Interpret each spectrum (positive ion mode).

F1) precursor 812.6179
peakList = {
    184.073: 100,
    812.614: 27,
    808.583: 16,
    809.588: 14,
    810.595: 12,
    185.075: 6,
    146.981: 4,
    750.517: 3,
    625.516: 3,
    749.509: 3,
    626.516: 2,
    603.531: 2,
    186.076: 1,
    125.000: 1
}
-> Likely formula C46H86NO8P ([M+H]+, ion C46H87NO8P+). Likely class: Glycerophospholipids. Retention 5.9 min.

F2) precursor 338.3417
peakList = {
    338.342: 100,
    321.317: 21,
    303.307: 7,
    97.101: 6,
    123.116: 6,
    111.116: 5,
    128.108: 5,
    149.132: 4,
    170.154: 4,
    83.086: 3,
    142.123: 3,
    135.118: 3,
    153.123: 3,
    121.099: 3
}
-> Likely formula C22H43NO ([M+H]+, ion C22H44NO+). Retention 5.9 min.
Peaks:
83.086: C6H11+
97.101: C7H13+
111.116: C8H15+
123.116: C9H15+
128.108: C7H14NO+
142.123: C8H16NO+ (C14H28 lost)
149.132: C11H17+ (C11H27NO lost)
170.154: C10H20NO+ (C12H24 lost)
321.317: C22H41O+ (NH3 lost)
338.342: C22H44NO+ precursor

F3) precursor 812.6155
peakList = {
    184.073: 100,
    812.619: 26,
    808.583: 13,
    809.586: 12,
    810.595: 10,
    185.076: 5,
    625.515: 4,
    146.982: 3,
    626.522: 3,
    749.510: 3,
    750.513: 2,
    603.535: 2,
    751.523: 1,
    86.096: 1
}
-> Likely formula C46H86NO8P ([M+H]+, ion C46H87NO8P+). Retention 5.9 min.
Peaks:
625.515: C34H74O7P+ (C12H13NO lost)
812.619: C46H87NO8P+ precursor

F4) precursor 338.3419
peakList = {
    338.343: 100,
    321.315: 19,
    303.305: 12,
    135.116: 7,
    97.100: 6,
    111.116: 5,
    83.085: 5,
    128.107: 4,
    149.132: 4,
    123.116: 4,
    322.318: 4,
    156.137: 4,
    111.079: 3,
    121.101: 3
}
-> Lipid FA 22:1 amide (C22H43NO, [M+H]+), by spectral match. Retention 5.9 min.
Peaks:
83.085: C6H11+
97.100: C7H13+
111.079: C7H11O+
111.116: C8H15+
121.101: C9H13+
123.116: C9H15+
128.107: C7H14NO+
135.116: C10H15+
149.132: C11H17+ (C11H27NO lost)
156.137: C9H18NO+ (C13H26 lost)
303.305: C22H39+ (H2O + NH3 lost)
321.315: C22H41O+ (NH3 lost)
338.343: C22H44NO+ precursor

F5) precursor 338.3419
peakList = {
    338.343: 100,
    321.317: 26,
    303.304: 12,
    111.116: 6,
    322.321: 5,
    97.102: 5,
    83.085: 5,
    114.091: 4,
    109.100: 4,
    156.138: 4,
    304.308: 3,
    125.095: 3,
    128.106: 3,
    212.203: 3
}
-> Lipid FA 22:1 amide (C22H43NO, [M+H]+); chains and positions are not fixed. Retention 5.9 min.
Peaks:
83.085: C6H11+
97.102: C7H13+
109.100: C8H13+
111.116: C8H15+
114.091: C6H12NO+
125.095: C8H13O+
128.106: C7H14NO+
156.138: C9H18NO+ (C13H26 lost)
303.304: C22H39+ (H2O + NH3 lost)
321.317: C22H41O+ (NH3 lost)
338.343: C22H44NO+ precursor

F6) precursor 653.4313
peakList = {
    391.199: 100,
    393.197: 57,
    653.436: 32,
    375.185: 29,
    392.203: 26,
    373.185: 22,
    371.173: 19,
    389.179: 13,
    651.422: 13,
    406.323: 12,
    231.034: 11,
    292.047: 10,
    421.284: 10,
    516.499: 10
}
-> Unassigned. Retention 6.0 min.

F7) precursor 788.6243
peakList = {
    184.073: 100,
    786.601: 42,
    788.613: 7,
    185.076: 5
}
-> Likely formula C44H86NO8P ([M+H]+, ion C44H87NO8P+). Retention 6.0 min.

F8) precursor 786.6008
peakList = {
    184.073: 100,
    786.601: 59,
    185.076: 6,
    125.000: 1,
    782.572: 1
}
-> Composition C44H85NO8P+; not identified further. Retention 6.0 min.

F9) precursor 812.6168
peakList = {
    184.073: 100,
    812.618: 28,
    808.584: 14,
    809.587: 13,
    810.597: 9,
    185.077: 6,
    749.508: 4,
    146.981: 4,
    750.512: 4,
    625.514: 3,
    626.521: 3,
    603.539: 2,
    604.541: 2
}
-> Likely formula C46H86NO8P ([M+H]+, ion C46H87NO8P+). Likely class: Glycerophospholipids. Retention 6.0 min.

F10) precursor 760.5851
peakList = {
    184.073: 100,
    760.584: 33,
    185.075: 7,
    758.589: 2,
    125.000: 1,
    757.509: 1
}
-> Fragments are those of a phosphatidylcholine. Mass fits PC 34:1, C42H82NO8P, as [M+H]+. Only the total of carbons and double bonds is known. Retention 6.0 min.

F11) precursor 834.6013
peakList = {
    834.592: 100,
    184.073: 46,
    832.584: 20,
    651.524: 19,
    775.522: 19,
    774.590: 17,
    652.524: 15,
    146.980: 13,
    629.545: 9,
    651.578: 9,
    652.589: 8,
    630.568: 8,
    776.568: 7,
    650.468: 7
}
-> Composition C46H86NNaO8P+; not identified further. Another ion of the same compound would help confirm this. Retention 6.1 min.
Peaks:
146.980: C2H5NaO4P+
775.522: C43H77NaO8P+ (C3H9N lost)
834.592: C46H86NNaO8P+ precursor

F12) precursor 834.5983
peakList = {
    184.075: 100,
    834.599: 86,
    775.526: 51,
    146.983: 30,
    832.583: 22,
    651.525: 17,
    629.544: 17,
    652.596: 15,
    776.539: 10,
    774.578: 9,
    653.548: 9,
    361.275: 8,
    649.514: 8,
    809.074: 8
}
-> Composition C46H86NNaO8P+; not identified further. Another ion of the same compound would help confirm this. Retention 6.1 min.
Peaks:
146.983: C4H4O4P+
775.526: C43H77NaO8P+ (C3H9N lost)
834.599: C46H86NNaO8P+ precursor

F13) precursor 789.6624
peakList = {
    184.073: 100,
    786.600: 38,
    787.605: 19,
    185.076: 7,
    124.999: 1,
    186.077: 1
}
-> Unknown. Retention 6.1 min.

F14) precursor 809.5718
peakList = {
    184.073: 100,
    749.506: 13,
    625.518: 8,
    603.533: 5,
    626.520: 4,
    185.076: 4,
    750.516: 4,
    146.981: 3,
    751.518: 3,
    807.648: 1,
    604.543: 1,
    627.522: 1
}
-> Not annotated. Retention 6.2 min.

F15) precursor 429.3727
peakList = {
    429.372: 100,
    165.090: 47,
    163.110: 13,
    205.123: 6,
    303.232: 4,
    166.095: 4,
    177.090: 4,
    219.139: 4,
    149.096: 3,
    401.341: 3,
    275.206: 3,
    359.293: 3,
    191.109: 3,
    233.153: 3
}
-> Composition C29H49O2+; not identified further. Likely class: Prenol lipids. Retention 6.6 min.
Peaks:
149.096: C10H13O+
163.110: C11H15O+
165.090: C10H13O2+
177.090: C11H13O2+
205.123: C13H17O2+
219.139: C14H19O2+
233.153: C15H21O2+ (C14H28 lost)
303.232: C20H31O2+ (C9H18 lost)
359.293: C24H39O2+ (C5H10 lost)
401.341: C27H45O2+ (C2H4 lost)
429.372: C29H49O2+ precursor
Possible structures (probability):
Cc1c(C)c2c(c(C)c1O)C=CC(C)(CCCC(C)CCCC(C)CCCC(C)C)O2 as [M+H]+: 0.12
Tocopherylquinone, CC1=C(C)C(=O)C(CCC(C)(O)CCCC(C)CCCC(C)CCCC(C)C)=C(C)C1=O as [M+H-H2O]+: 0.09
Cc1c(C)c2c(c(C)c1O)CCC(C)(CCCC(C)CCCC(C)CCCC(C)(C)O)O2 as [M+H-H2O]+: 0.04
13-hydroxy-alpha-tocopherol, Cc1c(C)c2c(c(C)c1O)CCC(C)(CCCC(C)CCCC(C)CCCC(C)CO)O2 as [M+H-H2O]+: 0.03
other: 0.72

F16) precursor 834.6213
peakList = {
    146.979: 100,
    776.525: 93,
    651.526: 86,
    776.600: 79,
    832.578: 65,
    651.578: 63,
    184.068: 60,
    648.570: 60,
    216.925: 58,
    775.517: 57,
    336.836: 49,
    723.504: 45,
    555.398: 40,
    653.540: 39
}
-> Unassigned. Retention 6.7 min.

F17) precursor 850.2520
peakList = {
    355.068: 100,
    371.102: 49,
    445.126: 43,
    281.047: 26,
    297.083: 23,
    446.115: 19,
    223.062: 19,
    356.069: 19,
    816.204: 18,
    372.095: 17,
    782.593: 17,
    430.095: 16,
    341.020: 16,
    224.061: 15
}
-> No annotation. Retention 6.8 min.

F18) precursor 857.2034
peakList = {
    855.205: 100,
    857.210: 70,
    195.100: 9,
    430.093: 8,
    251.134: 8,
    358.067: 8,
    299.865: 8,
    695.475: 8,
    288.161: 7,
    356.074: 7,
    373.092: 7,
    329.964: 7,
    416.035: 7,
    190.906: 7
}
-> Unknown. Retention 6.8 min.

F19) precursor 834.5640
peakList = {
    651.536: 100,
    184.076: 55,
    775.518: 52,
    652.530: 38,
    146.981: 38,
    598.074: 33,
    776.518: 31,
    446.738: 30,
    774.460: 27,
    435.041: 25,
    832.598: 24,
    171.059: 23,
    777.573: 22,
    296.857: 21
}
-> Unassigned. Retention 6.9 min.

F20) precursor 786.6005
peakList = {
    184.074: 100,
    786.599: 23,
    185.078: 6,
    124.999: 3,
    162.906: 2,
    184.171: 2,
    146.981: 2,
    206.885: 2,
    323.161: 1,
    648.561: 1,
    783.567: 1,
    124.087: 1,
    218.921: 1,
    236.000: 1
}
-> phosphatidylcholine; PC 36:2; C44H84NO8P; [M+H]+. Retention 7.3 min.

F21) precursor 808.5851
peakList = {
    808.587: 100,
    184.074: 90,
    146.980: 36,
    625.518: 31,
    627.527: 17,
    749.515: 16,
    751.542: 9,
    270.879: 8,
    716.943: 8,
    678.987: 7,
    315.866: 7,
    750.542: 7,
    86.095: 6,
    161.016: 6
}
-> Composition C44H84NNaO8P+; not identified further. Another ion of the same compound would help confirm this. Retention 7.3 min.
Peaks:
86.095: C5H12N+
146.980: C2H5NaO4P+
808.587: C44H84NNaO8P+ precursor

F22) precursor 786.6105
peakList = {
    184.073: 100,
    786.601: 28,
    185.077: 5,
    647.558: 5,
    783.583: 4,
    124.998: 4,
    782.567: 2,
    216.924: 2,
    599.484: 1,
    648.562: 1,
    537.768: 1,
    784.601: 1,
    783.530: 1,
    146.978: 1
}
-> Composition C44H85NO8P+; not identified further. Retention 7.3 min.
Peaks:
124.998: C2H6O4P+
647.558: C41H75O5+ (C3H10NO3P lost)
786.601: C44H85NO8P+ precursor

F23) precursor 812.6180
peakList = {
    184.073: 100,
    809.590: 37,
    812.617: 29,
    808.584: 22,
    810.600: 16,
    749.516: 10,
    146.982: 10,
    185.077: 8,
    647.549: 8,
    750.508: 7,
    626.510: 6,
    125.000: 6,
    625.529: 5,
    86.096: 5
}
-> Lipid PC 38:3 (C46H86NO8P, [M+H]+); chains and positions are not fixed. Retention 7.3 min.
Peaks:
86.096: C5H12N+
125.000: C2H6O4P+
146.982: C4H4O4P+
625.529: C38H74O4P+ (C8H13NO4 lost)
626.510: C33H73NO7P+ (C13H14O lost)
812.617: C46H87NO8P+ precursor

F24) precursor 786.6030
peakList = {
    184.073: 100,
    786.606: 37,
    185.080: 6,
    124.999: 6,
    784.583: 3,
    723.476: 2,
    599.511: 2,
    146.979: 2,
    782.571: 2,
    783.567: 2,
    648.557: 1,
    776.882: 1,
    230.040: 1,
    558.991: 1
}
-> phosphatidylcholine; PC 36:2; C44H84NO8P; [M+H]+. Retention 7.3 min.
Peaks:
124.999: C2H6O4P+
185.080: C9H13O4+
786.606: C44H85NO8P+ precursor

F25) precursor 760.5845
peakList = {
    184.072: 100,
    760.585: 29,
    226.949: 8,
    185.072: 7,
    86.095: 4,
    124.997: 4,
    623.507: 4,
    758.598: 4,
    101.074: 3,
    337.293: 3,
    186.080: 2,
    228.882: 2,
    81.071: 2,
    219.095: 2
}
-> [M+H]+ of PC 34:1, C42H82NO8P (rule-based lipid annotation). Sum composition; the individual chains are not resolved. Retention 7.5 min.
Peaks:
86.095: C5H12N+
760.585: C42H83NO8P+ precursor

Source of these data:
Species: Homo sapiens
Instrument: maXis
Project: DrugMetabolism
Tags: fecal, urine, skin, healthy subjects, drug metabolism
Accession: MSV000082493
